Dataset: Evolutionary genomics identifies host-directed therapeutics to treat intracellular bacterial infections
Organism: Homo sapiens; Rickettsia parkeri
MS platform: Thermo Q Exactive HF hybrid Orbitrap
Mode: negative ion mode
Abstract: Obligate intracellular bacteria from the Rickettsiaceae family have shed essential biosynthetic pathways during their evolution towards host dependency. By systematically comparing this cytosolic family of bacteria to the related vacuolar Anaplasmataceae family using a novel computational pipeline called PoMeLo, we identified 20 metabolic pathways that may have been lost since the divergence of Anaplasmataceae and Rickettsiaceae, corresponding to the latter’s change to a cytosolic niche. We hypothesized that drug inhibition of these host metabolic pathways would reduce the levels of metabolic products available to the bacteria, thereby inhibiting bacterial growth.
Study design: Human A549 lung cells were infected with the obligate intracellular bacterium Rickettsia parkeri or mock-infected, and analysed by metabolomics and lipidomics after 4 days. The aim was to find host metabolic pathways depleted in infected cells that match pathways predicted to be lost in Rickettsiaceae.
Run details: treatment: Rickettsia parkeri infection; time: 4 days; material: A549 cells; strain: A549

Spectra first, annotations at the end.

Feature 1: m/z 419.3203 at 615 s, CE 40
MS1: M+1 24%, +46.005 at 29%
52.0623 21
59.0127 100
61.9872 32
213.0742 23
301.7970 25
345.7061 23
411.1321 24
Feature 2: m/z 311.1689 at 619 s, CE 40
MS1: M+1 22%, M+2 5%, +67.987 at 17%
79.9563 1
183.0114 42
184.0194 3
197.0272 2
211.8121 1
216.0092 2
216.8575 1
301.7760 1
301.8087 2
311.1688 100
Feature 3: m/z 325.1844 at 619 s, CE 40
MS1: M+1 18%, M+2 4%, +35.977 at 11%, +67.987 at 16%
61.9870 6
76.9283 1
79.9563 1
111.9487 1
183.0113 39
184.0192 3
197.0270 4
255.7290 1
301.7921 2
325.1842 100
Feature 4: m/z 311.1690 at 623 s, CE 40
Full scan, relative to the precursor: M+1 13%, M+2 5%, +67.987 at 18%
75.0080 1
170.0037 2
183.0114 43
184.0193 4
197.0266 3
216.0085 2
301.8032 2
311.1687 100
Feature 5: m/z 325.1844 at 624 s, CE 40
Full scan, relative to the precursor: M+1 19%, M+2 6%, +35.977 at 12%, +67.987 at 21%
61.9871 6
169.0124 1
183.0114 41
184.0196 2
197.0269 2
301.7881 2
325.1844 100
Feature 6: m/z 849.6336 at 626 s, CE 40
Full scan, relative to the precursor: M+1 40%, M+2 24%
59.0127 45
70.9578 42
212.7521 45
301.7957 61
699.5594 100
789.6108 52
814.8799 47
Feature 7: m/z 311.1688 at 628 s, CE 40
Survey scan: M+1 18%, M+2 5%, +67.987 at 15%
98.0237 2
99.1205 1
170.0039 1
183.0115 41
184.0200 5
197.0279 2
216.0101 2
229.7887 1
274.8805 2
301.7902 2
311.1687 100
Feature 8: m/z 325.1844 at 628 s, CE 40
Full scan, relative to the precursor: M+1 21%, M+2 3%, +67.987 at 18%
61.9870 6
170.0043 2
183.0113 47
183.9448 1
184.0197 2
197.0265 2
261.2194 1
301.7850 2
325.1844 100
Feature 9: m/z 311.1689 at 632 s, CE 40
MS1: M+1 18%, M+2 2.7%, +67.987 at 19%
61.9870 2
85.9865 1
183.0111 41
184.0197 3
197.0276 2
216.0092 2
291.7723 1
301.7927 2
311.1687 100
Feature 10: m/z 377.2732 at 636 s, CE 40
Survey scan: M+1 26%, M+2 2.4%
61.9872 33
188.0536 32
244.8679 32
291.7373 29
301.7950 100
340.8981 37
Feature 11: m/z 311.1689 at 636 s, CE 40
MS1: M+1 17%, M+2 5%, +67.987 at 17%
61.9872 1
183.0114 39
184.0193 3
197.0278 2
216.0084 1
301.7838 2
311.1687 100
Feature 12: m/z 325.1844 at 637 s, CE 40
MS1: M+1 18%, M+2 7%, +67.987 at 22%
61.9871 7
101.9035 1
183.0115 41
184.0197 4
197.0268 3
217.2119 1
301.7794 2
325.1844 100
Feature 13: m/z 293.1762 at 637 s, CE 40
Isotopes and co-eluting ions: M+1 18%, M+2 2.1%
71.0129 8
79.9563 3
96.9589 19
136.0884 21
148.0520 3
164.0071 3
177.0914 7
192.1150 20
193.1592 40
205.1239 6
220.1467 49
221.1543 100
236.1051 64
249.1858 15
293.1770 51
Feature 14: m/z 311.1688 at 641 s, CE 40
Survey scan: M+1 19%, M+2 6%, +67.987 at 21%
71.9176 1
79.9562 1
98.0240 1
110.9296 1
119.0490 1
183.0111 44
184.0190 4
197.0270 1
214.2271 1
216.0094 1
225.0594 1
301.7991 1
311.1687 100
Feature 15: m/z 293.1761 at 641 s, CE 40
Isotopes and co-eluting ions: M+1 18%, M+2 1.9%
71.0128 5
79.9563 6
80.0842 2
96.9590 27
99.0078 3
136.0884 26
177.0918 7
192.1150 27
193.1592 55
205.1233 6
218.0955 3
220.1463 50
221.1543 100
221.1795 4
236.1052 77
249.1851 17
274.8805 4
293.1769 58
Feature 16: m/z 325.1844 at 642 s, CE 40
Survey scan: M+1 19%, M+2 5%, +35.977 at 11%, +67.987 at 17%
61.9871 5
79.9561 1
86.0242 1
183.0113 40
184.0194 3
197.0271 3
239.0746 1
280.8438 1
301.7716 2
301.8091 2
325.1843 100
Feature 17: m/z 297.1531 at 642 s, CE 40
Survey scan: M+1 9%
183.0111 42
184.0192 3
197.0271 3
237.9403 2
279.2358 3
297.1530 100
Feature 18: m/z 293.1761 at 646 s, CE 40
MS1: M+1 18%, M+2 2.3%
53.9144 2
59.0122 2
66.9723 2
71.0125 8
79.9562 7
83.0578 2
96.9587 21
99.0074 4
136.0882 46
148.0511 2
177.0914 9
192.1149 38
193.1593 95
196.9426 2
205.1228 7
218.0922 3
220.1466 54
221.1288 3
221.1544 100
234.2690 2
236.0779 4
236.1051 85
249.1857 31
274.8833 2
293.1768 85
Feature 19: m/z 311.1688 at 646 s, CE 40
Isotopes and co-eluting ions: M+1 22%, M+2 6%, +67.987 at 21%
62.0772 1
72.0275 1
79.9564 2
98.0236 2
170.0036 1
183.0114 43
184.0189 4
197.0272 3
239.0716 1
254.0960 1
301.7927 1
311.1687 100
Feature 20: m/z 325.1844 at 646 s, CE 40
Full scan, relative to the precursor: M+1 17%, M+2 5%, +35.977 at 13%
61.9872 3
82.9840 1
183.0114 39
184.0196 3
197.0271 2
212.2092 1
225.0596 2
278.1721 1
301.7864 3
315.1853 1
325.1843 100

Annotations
1 (419.3203): Unassigned.
2 (311.1689): C17H27O3S-; most likely C17H28O3S as [M-H]-. No structure assigned. Class: Benzene and substituted derivatives.
Annotated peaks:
311.1688 C17H27O3S- precursor
197.0272 C9H9O3S-
183.0114 C8H7O3S-
Chance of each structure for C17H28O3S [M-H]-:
4-undecan-3-ylbenzenesulfonic acid, CCCCCCCCC(CC)c1ccc(S(=O)(=O)O)cc1 13%
4-undecan-6-ylbenzenesulfonic acid, CCCCCC(CCCCC)c1ccc(S(=O)(=O)O)cc1 11%
C11-LAS, CCCCCCC(CCCC)c1ccc(S(=O)(=O)O)cc1 7%
4-undecan-2-ylbenzenesulfonic acid, CCCCCCCCCC(C)c1ccc(S(=O)(=O)O)cc1 7%
other 62%
3 (325.1844): Ion formula C18H29O3S-; adduct and structure open. Class: Benzene and substituted derivatives.
Annotated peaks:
325.1842 C18H29O3S- precursor
197.0270 C9H9O3S-
183.0113 C8H7O3S-
4 (311.1690): C17H27O3S-; most likely C17H28O3S as [M-H]-. No structure assigned. Class: Benzene and substituted derivatives.
Annotated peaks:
311.1687 C17H27O3S- precursor
183.0114 C8H7O3S-
Chance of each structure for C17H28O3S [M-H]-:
4-undecan-3-ylbenzenesulfonic acid, CCCCCCCCC(CC)c1ccc(S(=O)(=O)O)cc1 13%
4-undecan-6-ylbenzenesulfonic acid, CCCCCC(CCCCC)c1ccc(S(=O)(=O)O)cc1 11%
C11-LAS, CCCCCCC(CCCC)c1ccc(S(=O)(=O)O)cc1 7%
4-undecan-2-ylbenzenesulfonic acid, CCCCCCCCCC(C)c1ccc(S(=O)(=O)O)cc1 7%
other 62%
5 (325.1844): Ion formula C18H29O3S-; adduct and structure open. Class: Benzene and substituted derivatives.
Annotated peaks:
325.1844 C18H29O3S- precursor
197.0269 C9H9O3S-
183.0114 C8H7O3S-
6 (849.6336): No confident match or formula.
7 (311.1688): C17H27O3S-; most likely C17H28O3S as [M-H]-. No structure assigned. Class: Benzene and substituted derivatives. (p = 0.98).
Annotated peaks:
311.1687 C17H27O3S- precursor
197.0279 C9H9O3S-
184.0200 C8H8O3S-•
183.0115 C8H7O3S-
Chance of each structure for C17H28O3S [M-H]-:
4-undecan-3-ylbenzenesulfonic acid, CCCCCCCCC(CC)c1ccc(S(=O)(=O)O)cc1 13%
4-undecan-6-ylbenzenesulfonic acid, CCCCCC(CCCCC)c1ccc(S(=O)(=O)O)cc1 11%
C11-LAS, CCCCCCC(CCCC)c1ccc(S(=O)(=O)O)cc1 7%
4-undecan-2-ylbenzenesulfonic acid, CCCCCCCCCC(C)c1ccc(S(=O)(=O)O)cc1 7%
other 62%
8 (325.1844): Ion formula C18H29O3S-; adduct and structure open. Class: Benzene and substituted derivatives.
Annotated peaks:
325.1844 C18H29O3S- precursor
183.0113 C8H7O3S-
9 (311.1689): C17H27O3S-; most likely C17H28O3S as [M-H]-. No structure assigned. Class: Benzene and substituted derivatives. (p = 0.98).
Annotated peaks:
311.1687 C17H27O3S- precursor
197.0276 C9H9O3S-
183.0111 C8H7O3S-
Chance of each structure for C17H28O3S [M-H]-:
4-undecan-3-ylbenzenesulfonic acid, CCCCCCCCC(CC)c1ccc(S(=O)(=O)O)cc1 13%
4-undecan-6-ylbenzenesulfonic acid, CCCCCC(CCCCC)c1ccc(S(=O)(=O)O)cc1 11%
C11-LAS, CCCCCCC(CCCC)c1ccc(S(=O)(=O)O)cc1 7%
4-undecan-2-ylbenzenesulfonic acid, CCCCCCCCCC(C)c1ccc(S(=O)(=O)O)cc1 7%
other 62%
10 (377.2732): No confident match or formula.
11 (311.1689): C17H27O3S-; most likely C17H28O3S as [M-H]-. No structure assigned. Class: Benzene and substituted derivatives. (p = 0.98).
Annotated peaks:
311.1687 C17H27O3S- precursor
197.0278 C9H9O3S-
183.0114 C8H7O3S-
Chance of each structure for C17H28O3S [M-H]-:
4-undecan-3-ylbenzenesulfonic acid, CCCCCCCCC(CC)c1ccc(S(=O)(=O)O)cc1 13%
4-undecan-6-ylbenzenesulfonic acid, CCCCCC(CCCCC)c1ccc(S(=O)(=O)O)cc1 11%
C11-LAS, CCCCCCC(CCCC)c1ccc(S(=O)(=O)O)cc1 7%
4-undecan-2-ylbenzenesulfonic acid, CCCCCCCCCC(C)c1ccc(S(=O)(=O)O)cc1 7%
other 62%
12 (325.1844): Ion formula C18H29O3S-; adduct and structure open. Class: Benzene and substituted derivatives.
Annotated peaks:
325.1844 C18H29O3S- precursor
197.0268 C9H9O3S-
183.0115 C8H7O3S-
13 (293.1762): Level 4: C17H25O4-.
Annotated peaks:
293.1770 C17H25O4- precursor
249.1858 C16H25O2- loss of CO2
236.1051 C13H16O4-•
221.1543 C14H21O2- loss of C3H4O2
220.1467 C14H20O2-•
205.1239 C13H17O2- loss of C4H8O2
193.1592 C13H21O-
192.1150 C12H16O2-•
177.0914 C11H13O2-
136.0884 C9H12O-•
71.0129 C3H3O2-
14 (311.1688): C17H27O3S-; most likely C17H28O3S as [M-H]-. No structure assigned. Class: Benzene and substituted derivatives. (p = 0.98).
Annotated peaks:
311.1687 C17H27O3S- precursor
183.0111 C8H7O3S-
Chance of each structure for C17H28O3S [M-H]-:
4-undecan-3-ylbenzenesulfonic acid, CCCCCCCCC(CC)c1ccc(S(=O)(=O)O)cc1 13%
4-undecan-6-ylbenzenesulfonic acid, CCCCCC(CCCCC)c1ccc(S(=O)(=O)O)cc1 11%
C11-LAS, CCCCCCC(CCCC)c1ccc(S(=O)(=O)O)cc1 7%
4-undecan-2-ylbenzenesulfonic acid, CCCCCCCCCC(C)c1ccc(S(=O)(=O)O)cc1 7%
other 62%
15 (293.1761): Formula only (level 4): ion C17H25O4-; adduct uncertain.
Annotated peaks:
293.1769 C17H25O4- precursor
249.1851 C16H25O2- loss of CO2
236.1052 C13H16O4-•
221.1543 C14H21O2- loss of C3H4O2
220.1463 C14H20O2-•
205.1233 C13H17O2- loss of C4H8O2
193.1592 C13H21O-
192.1150 C12H16O2-•
177.0918 C11H13O2-
136.0884 C9H12O-•
16 (325.1844): Ion formula C18H29O3S-; adduct and structure open. Class: Benzene and substituted derivatives.
Annotated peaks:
325.1843 C18H29O3S- precursor
197.0271 C9H9O3S-
183.0113 C8H7O3S-
17 (297.1531): C16H25O3S-; most likely C16H26O3S as [M-H]-. No structure assigned. (p = 0.99).
Annotated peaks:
297.1530 C16H25O3S- precursor
197.0271 C9H9O3S-
183.0111 C8H7O3S-
Chance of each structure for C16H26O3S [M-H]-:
4-decan-3-ylbenzenesulfonic acid, CCCCCCCC(CC)c1ccc(S(=O)(=O)O)cc1 19%
4-decan-2-ylbenzenesulfonic acid, CCCCCCCCC(C)c1ccc(S(=O)(=O)O)cc1 7%
4-decylbenzenesulfonic acid, CCCCCCCCCCc1ccc(S(=O)(=O)O)cc1 5%
4-decan-5-ylbenzenesulfonic acid, CCCCCC(CCCC)c1ccc(S(=O)(=O)O)cc1 4%
C10-LAS, CCCCCCC(CCC)c1ccc(S(=O)(=O)O)cc1 4%
other 61%
18 (293.1761): Formula only (level 4): ion C17H25O4-; adduct uncertain.
Annotated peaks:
293.1768 C17H25O4- precursor
249.1857 C16H25O2- loss of CO2
236.1051 C13H16O4-•
221.1544 C14H21O2- loss of C3H4O2
220.1466 C14H20O2-•
205.1228 C13H17O2- loss of C4H8O2
193.1593 C13H21O-
192.1149 C12H16O2-•
177.0914 C11H13O2-
19 (311.1688): C17H27O3S-; most likely C17H28O3S as [M-H]-. No structure assigned. Class: Benzene and substituted derivatives. (p = 0.99).
Annotated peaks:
311.1687 C17H27O3S- precursor
197.0272 C9H9O3S-
183.0114 C8H7O3S-
Chance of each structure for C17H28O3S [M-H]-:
4-undecan-3-ylbenzenesulfonic acid, CCCCCCCCC(CC)c1ccc(S(=O)(=O)O)cc1 13%
4-undecan-6-ylbenzenesulfonic acid, CCCCCC(CCCCC)c1ccc(S(=O)(=O)O)cc1 11%
C11-LAS, CCCCCCC(CCCC)c1ccc(S(=O)(=O)O)cc1 7%
4-undecan-2-ylbenzenesulfonic acid, CCCCCCCCCC(C)c1ccc(S(=O)(=O)O)cc1 7%
other 62%
20 (325.1844): C18H29O3S-; most likely C18H30O3S as [M-H]-. No structure assigned. Class: Benzene and substituted derivatives.
Annotated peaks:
325.1843 C18H29O3S- precursor
197.0271 C9H9O3S-
183.0114 C8H7O3S-
Chance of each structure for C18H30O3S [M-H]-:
4-dodecan-3-ylbenzenesulfonic acid, CCCCCCCCCC(CC)c1ccc(S(=O)(=O)O)cc1 17%
4-dodecan-6-ylbenzenesulfonic acid, CCCCCCC(CCCCC)c1ccc(S(=O)(=O)O)cc1 12%
4-dodecan-2-ylbenzenesulfonic acid, CCCCCCCCCCC(C)c1ccc(S(=O)(=O)O)cc1 6%
Dodecylbenzenesulfonic acid, CCCCCCCCCCCCc1ccc(S(=O)(=O)O)cc1 5%
other 60%
